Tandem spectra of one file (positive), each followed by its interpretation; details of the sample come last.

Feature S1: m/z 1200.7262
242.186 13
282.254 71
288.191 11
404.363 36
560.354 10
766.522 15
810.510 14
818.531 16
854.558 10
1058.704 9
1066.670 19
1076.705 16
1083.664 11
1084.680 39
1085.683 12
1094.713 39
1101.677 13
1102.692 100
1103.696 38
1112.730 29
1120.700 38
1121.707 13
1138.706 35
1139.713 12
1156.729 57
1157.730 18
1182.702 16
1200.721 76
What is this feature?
No confident match or formula. tR 5.9 min.

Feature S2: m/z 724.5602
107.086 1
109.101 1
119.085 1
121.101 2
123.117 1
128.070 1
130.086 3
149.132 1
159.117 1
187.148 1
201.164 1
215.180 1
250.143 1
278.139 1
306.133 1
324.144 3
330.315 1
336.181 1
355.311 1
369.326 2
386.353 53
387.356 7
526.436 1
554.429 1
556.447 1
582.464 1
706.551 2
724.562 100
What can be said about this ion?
No confident match or formula. tR 6.7 min.

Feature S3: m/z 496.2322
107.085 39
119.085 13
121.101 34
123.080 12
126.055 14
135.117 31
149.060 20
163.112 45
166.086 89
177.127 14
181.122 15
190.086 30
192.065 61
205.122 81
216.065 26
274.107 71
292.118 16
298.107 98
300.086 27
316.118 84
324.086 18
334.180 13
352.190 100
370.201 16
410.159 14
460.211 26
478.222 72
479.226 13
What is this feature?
The ion is C28H34NO7+. tR 5.8 min.
Peaks:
  107.085 C8H11+
  119.085 C9H11+
  121.101 C9H13+
  123.080 C8H11O+
  126.055 C6H8NO2+
  135.117 C10H15+
  149.060 C9H9O2+
  163.112 C11H15O+
  166.086 C9H12NO2+
  177.127 C12H17O+
  181.122 C11H17O2+
  190.086 C11H12NO2+
  192.065 C10H10NO3+
  205.122 C13H17O2+
  216.065 C12H10NO3+
  274.107 C15H16NO4+
  292.118 C15H18NO5+
  298.107 C17H16NO4+
  300.086 C16H14NO5+
  316.118 C17H18NO5+
  324.086 C18H14NO5+
  334.180 C22H24NO2+
  352.190 C22H26NO3+
  370.201 C22H28NO4+
  410.159 C23H24NO6+
  460.211 C28H30NO5+
  478.222 C28H32NO6+

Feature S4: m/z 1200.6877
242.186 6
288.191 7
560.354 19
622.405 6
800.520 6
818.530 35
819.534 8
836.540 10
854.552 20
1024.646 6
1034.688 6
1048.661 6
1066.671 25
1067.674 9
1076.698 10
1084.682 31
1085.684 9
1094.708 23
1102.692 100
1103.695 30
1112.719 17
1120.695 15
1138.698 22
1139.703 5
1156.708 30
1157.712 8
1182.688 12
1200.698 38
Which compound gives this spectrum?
Unknown. tR 6.2 min.

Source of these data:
Sample origin: Streptomyces sp.
Mass spectrometer: Q Exactive
Preparation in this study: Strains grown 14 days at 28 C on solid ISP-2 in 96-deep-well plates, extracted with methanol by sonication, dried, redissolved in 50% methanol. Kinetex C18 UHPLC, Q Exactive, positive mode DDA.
Sample metadata: time: 14 days; method: C18 reversed phase, positive mode DDA, Q Exactive; extract: methanol; material: culture extract; medium: ISP-2 agar
Project: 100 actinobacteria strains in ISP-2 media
